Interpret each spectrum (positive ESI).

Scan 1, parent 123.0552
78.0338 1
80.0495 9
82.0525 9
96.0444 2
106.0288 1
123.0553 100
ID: Ion formula C6H7N2O+; adduct and structure open. Likely class: Pyridines and derivatives. RT 5.7 min.
Peaks:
  78.0338 = C5H4N+ (CH3NO lost)
  80.0495 = C5H6N+ (HNCO lost)
  96.0444 = C5H6NO+ (HCN lost)
  106.0288 = C6H4NO+ (NH3 lost)
  123.0553 = precursor

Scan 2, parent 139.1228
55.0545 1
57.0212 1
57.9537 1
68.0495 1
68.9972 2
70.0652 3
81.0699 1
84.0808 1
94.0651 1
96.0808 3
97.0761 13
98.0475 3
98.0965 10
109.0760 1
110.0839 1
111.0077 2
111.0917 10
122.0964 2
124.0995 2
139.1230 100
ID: Ion formula C8H15N2+; adduct and structure open. RT 5.5 min.
Peaks:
  68.0495 = C4H6N+ (C4H9N lost)
  70.0652 = C4H8N+ (C4H7N lost)
  81.0699 = C6H9+ (C2H6N2 lost)
  84.0808 = C5H10N+ (C3H5N lost)
  94.0651 = C6H8N+ (C2H7N lost)
  96.0808 = C6H10N+ (C2H5N lost)
  97.0761 = C5H9N2+ (C3H6 lost)
  98.0965 = C6H12N+ (C2H3N lost)
  109.0760 = C6H9N2+ (C2H6 lost)
  111.0917 = C6H11N2+ (C2H4 lost)
  122.0964 = C8H12N+ (NH3 lost)
  139.1230 = precursor

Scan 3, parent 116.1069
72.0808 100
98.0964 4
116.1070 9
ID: Ion formula C6H14NO+; adduct and structure open. RT 5.8 min.
Peaks:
  72.0808 = C4H10N+ (C2H4O lost)
  98.0964 = C6H12N+ (H2O lost)
  116.1070 = precursor

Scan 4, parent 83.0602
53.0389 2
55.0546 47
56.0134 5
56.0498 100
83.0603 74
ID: Ion C4H7N2+, likely [M+H]+ of C4H6N2; structure open. RT 5.7 min.
Candidates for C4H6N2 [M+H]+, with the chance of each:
  Fomepizole, Cc1cn[nH]c1, p=0.19
  4-methylimidazole, Cc1cnc[nH]1, p=0.05
  N-methylpyrazole, Cn1cccn1, p=0.04
  5-methyl-1H-pyrazole, Cc1ccn[nH]1, p=0.03
  1-Methylimidazole, Cn1ccnc1, p=0.03
  something else, p=0.66
Peaks:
  56.0498 = C3H6N+ (HCN lost)
  83.0603 = precursor

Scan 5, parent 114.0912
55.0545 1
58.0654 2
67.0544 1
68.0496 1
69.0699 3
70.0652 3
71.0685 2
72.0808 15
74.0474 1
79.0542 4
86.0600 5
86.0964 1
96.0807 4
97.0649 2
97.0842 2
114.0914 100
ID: Ion formula C6H12NO+; adduct and structure open. RT 5.7 min.
Peaks:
  55.0545 = C4H7+ (C2H5NO lost)
  58.0654 = C3H8N+ (C3H4O lost)
  67.0544 = C5H7+ (CH5NO lost)
  69.0699 = C5H9+ (CH3NO lost)
  70.0652 = C4H8N+ (C2H4O lost)
  72.0808 = C4H10N+ (C2H2O lost)
  79.0542 = C6H7+ (H2O + NH3 lost)
  86.0600 = C4H8NO+ (C2H4 lost)
  86.0964 = C5H12N+ (CO lost)
  96.0807 = C6H10N+ (H2O lost)
  97.0649 = C6H9O+ (NH3 lost)
  114.0914 = precursor

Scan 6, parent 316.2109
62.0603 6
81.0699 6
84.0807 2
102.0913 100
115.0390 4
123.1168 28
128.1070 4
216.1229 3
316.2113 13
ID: Ion C16H30NO5+, likely [M+H]+ of C16H29NO5; structure open. RT 5.4 min.
Candidates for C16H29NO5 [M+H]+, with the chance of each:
  COC(=O)CCC(=O)OCCN1C(C)(C)CC(O)CC1(C)C, p=0.10
  CC1(C)CC(OC(=O)CCCC(=O)O)CC(C)(C)N1CCO (in silico), p=0.03
  COC(=O)CCC(=O)OC1CC(C)(C)N(CCO)C(C)(C)C1 (in silico), p=0.03
  something else, p=0.84
Peaks:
  62.0603 = C2H8NO+
  81.0699 = C6H9+
  102.0913 = C5H12NO+
  123.1168 = C9H15+
  316.2113 = precursor

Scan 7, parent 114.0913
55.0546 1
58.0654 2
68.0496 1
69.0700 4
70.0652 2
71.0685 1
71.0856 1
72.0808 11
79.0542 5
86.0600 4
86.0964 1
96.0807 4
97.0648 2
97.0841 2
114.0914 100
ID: Ion formula C6H12NO+; adduct and structure open. RT 5.6 min.
Peaks:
  55.0546 = C4H7+ (C2H5NO lost)
  58.0654 = C3H8N+ (C3H4O lost)
  68.0496 = C4H6N+ (C2H6O lost)
  69.0700 = C5H9+ (CH3NO lost)
  70.0652 = C4H8N+ (C2H4O lost)
  71.0856 = C5H11+ (HNCO lost)
  72.0808 = C4H10N+ (C2H2O lost)
  79.0542 = C6H7+ (H2O + NH3 lost)
  86.0600 = C4H8NO+ (C2H4 lost)
  86.0964 = C5H12N+ (CO lost)
  96.0807 = C6H10N+ (H2O lost)
  97.0648 = C6H9O+ (NH3 lost)
  114.0914 = precursor

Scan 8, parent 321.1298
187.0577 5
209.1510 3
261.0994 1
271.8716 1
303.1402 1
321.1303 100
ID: Ion formula C15H22NaO6+; adduct and structure open. RT 5.5 min.
Peaks:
  187.0577 = C6H12NaO5+
  321.1303 = precursor

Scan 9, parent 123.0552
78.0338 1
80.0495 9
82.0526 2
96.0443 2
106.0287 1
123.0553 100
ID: Ion formula C6H7N2O+; adduct and structure open. Likely class: Pyridines and derivatives. RT 5.6 min.
Peaks:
  78.0338 = C5H4N+ (CH3NO lost)
  80.0495 = C5H6N+ (HNCO lost)
  96.0443 = C5H6NO+ (HCN lost)
  106.0287 = C6H4NO+ (NH3 lost)
  123.0553 = precursor

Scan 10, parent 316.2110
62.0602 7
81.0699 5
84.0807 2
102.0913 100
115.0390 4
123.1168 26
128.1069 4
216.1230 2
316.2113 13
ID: Ion C16H30NO5+, likely [M+H]+ of C16H29NO5; structure open. RT 5.3 min.
Candidates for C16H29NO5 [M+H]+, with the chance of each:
  COC(=O)CCC(=O)OCCN1C(C)(C)CC(O)CC1(C)C, p=0.10
  CC1(C)CC(OC(=O)CCCC(=O)O)CC(C)(C)N1CCO (in silico), p=0.03
  COC(=O)CCC(=O)OC1CC(C)(C)N(CCO)C(C)(C)C1 (in silico), p=0.03
  something else, p=0.84
Peaks:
  62.0602 = C2H8NO+
  81.0699 = C6H9+
  102.0913 = C5H12NO+
  115.0390 = C5H7O3+
  123.1168 = C9H15+
  128.1069 = C7H14NO+
  316.2113 = precursor

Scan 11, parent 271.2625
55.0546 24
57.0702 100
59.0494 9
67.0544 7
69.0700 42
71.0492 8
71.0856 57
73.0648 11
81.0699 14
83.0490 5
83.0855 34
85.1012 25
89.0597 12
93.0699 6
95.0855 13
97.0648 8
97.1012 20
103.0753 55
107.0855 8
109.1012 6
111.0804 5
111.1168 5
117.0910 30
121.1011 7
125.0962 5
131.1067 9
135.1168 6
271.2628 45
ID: Ion C17H35O2+, likely [M+H]+ of C17H34O2; structure open. Likely class: Fatty Acyls. RT 5.6 min.
Candidates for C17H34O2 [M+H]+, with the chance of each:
  Methyl hexadecanoate, CCCCCCCCCCCCCCCC(=O)OC, p=0.19
  something else, p=0.81
Peaks:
  55.0546 = C4H7+
  57.0702 = C4H9+
  59.0494 = C3H7O+
  67.0544 = C5H7+
  69.0700 = C5H9+
  71.0492 = C4H7O+
  71.0856 = C5H11+
  73.0648 = C4H9O+
  81.0699 = C6H9+
  83.0490 = C5H7O+
  83.0855 = C6H11+
  85.1012 = C6H13+
  93.0699 = C7H9+
  95.0855 = C7H11+
  97.0648 = C6H9O+
  97.1012 = C7H13+
  103.0753 = C5H11O2+
  107.0855 = C8H11+
  109.1012 = C8H13+
  111.0804 = C7H11O+
  111.1168 = C8H15+
  117.0910 = C6H13O2+
  121.1011 = C9H13+
  125.0962 = C8H13O+
  131.1067 = C7H15O2+
  135.1168 = C10H15+
  271.2628 = precursor

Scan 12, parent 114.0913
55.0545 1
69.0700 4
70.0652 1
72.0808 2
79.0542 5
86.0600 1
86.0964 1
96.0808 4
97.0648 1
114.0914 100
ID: Ion formula C6H12NO+; adduct and structure open. RT 5.3 min.
Peaks:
  55.0545 = C4H7+ (C2H5NO lost)
  69.0700 = C5H9+ (CH3NO lost)
  70.0652 = C4H8N+ (C2H4O lost)
  72.0808 = C4H10N+ (C2H2O lost)
  79.0542 = C6H7+ (H2O + NH3 lost)
  86.0600 = C4H8NO+ (C2H4 lost)
  86.0964 = C5H12N+ (CO lost)
  96.0808 = C6H10N+ (H2O lost)
  97.0648 = C6H9O+ (NH3 lost)
  114.0914 = precursor

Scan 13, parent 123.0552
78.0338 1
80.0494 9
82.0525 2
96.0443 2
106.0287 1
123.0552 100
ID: Ion formula C6H7N2O+; adduct and structure open. Likely class: Pyridines and derivatives. RT 5.3 min.
Peaks:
  78.0338 = C5H4N+ (CH3NO lost)
  80.0494 = C5H6N+ (HNCO lost)
  96.0443 = C5H6NO+ (HCN lost)
  106.0287 = C6H4NO+ (NH3 lost)
  123.0552 = precursor

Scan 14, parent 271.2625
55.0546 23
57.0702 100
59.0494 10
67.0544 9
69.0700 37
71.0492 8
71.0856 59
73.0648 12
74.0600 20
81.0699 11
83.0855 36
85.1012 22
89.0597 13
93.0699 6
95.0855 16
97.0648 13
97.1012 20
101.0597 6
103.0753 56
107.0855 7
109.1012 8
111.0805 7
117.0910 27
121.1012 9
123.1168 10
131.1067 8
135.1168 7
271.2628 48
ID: Ion C17H35O2+, likely [M+H]+ of C17H34O2; structure open. RT 5.2 min.
Candidates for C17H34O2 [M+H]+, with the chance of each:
  Methyl hexadecanoate, CCCCCCCCCCCCCCCC(=O)OC, p=0.19
  something else, p=0.81
Peaks:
  55.0546 = C4H7+
  57.0702 = C4H9+
  59.0494 = C3H7O+
  67.0544 = C5H7+
  69.0700 = C5H9+
  71.0492 = C4H7O+
  71.0856 = C5H11+
  73.0648 = C4H9O+
  81.0699 = C6H9+
  83.0855 = C6H11+
  85.1012 = C6H13+
  93.0699 = C7H9+
  95.0855 = C7H11+
  97.0648 = C6H9O+
  97.1012 = C7H13+
  101.0597 = C5H9O2+
  103.0753 = C5H11O2+
  107.0855 = C8H11+
  109.1012 = C8H13+
  111.0805 = C7H11O+
  117.0910 = C6H13O2+
  121.1012 = C9H13+
  123.1168 = C9H15+
  131.1067 = C7H15O2+
  135.1168 = C10H15+
  271.2628 = precursor

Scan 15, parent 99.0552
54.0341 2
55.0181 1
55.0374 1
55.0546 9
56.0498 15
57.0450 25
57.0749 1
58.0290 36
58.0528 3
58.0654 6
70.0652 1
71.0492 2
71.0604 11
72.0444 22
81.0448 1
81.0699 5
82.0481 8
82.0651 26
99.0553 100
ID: Ion formula C4H7N2O+; adduct and structure open. RT 5.6 min.
Peaks:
  54.0341 = C3H4N+ (CH3NO lost)
  56.0498 = C3H6N+ (HNCO lost)
  57.0450 = C2H5N2+ (C2H2O lost)
  58.0290 = C2H4NO+ (C2H3N lost)
  71.0604 = C3H7N2+ (CO lost)
  72.0444 = C3H6NO+ (HCN lost)
  99.0553 = precursor

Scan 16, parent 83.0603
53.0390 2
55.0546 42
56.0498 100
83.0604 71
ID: Ion C4H7N2+, likely [M+H]+ of C4H6N2; structure open. RT 5.5 min.
Candidates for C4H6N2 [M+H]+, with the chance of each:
  Fomepizole, Cc1cn[nH]c1, p=0.19
  4-methylimidazole, Cc1cnc[nH]1, p=0.05
  N-methylpyrazole, Cn1cccn1, p=0.04
  5-methyl-1H-pyrazole, Cc1ccn[nH]1, p=0.03
  1-Methylimidazole, Cn1ccnc1, p=0.03
  something else, p=0.66
Peaks:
  56.0498 = C3H6N+ (HCN lost)
  83.0604 = precursor

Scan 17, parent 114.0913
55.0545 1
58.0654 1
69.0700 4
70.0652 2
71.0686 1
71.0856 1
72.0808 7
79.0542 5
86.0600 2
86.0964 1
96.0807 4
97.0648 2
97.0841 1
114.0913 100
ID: Ion formula C6H12NO+; adduct and structure open. RT 5.5 min.
Peaks:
  55.0545 = C4H7+ (C2H5NO lost)
  58.0654 = C3H8N+ (C3H4O lost)
  69.0700 = C5H9+ (CH3NO lost)
  70.0652 = C4H8N+ (C2H4O lost)
  71.0856 = C5H11+ (HNCO lost)
  72.0808 = C4H10N+ (C2H2O lost)
  79.0542 = C6H7+ (H2O + NH3 lost)
  86.0600 = C4H8NO+ (C2H4 lost)
  86.0964 = C5H12N+ (CO lost)
  96.0807 = C6H10N+ (H2O lost)
  97.0648 = C6H9O+ (NH3 lost)
  114.0913 = precursor

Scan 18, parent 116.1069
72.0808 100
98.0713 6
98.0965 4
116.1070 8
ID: Ion formula C6H14NO+; adduct and structure open. RT 5.7 min.
Peaks:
  72.0808 = C4H10N+ (C2H4O lost)
  98.0965 = C6H12N+ (H2O lost)
  116.1070 = precursor

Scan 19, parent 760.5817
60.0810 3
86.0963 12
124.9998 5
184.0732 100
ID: Lipid: PC 34:1 (C42H82NO8P, [M+H]+). RT 5.5 min.
Peaks:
  86.0963 = C5H12N+
  124.9998 = C2H6O4P+
  184.0732 = C5H15NO4P+

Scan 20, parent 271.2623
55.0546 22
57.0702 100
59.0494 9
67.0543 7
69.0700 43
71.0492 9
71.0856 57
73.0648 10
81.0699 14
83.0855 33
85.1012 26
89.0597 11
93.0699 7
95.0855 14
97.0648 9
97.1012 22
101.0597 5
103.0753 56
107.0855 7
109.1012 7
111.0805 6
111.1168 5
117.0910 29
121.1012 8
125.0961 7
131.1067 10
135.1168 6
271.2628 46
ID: Ion C17H35O2+, likely [M+H]+ of C17H34O2; structure open. Likely class: Fatty Acyls. RT 5.8 min.
Candidates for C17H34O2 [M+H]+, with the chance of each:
  Methyl hexadecanoate, CCCCCCCCCCCCCCCC(=O)OC, p=0.19
  something else, p=0.81
Peaks:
  55.0546 = C4H7+
  57.0702 = C4H9+
  59.0494 = C3H7O+
  67.0543 = C5H7+
  69.0700 = C5H9+
  71.0492 = C4H7O+
  71.0856 = C5H11+
  73.0648 = C4H9O+
  81.0699 = C6H9+
  83.0855 = C6H11+
  85.1012 = C6H13+
  93.0699 = C7H9+
  95.0855 = C7H11+
  97.0648 = C6H9O+
  97.1012 = C7H13+
  101.0597 = C5H9O2+
  103.0753 = C5H11O2+
  107.0855 = C8H11+
  109.1012 = C8H13+
  111.0805 = C7H11O+
  111.1168 = C8H15+
  117.0910 = C6H13O2+
  121.1012 = C9H13+
  125.0961 = C8H13O+
  131.1067 = C7H15O2+
  135.1168 = C10H15+
  271.2628 = precursor

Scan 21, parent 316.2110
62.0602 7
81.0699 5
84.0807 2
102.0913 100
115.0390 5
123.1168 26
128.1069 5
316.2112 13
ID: Ion C16H30NO5+, likely [M+H]+ of C16H29NO5; structure open. Likely class: Fatty Acyls. RT 5.2 min.
Candidates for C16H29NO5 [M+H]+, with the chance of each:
  COC(=O)CCC(=O)OCCN1C(C)(C)CC(O)CC1(C)C, p=0.10
  CC1(C)CC(OC(=O)CCCC(=O)O)CC(C)(C)N1CCO (in silico), p=0.03
  COC(=O)CCC(=O)OC1CC(C)(C)N(CCO)C(C)(C)C1 (in silico), p=0.03
  something else, p=0.84
Peaks:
  62.0602 = C2H8NO+
  81.0699 = C6H9+
  102.0913 = C5H12NO+
  115.0390 = C5H7O3+
  123.1168 = C9H15+
  128.1069 = C7H14NO+
  316.2112 = precursor

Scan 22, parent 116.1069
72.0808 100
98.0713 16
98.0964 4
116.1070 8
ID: Ion formula C6H14NO+; adduct and structure open. RT 5.5 min.
Peaks:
  72.0808 = C4H10N+ (C2H4O lost)
  98.0964 = C6H12N+ (H2O lost)
  116.1070 = precursor

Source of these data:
Organism: Mus musculus
Mass spectrometer: Thermo Exactive Plus Orbitrap
Sample metadata: method: HILIC, positive mode; treatment: medium control (no LPS, complete medium); genotype: wild type; material: bone marrow-derived macrophages; time: 9 h; chromatography: HILIC; XBridge BEH Amide (150 x 2.1mm, 2.5um)
Data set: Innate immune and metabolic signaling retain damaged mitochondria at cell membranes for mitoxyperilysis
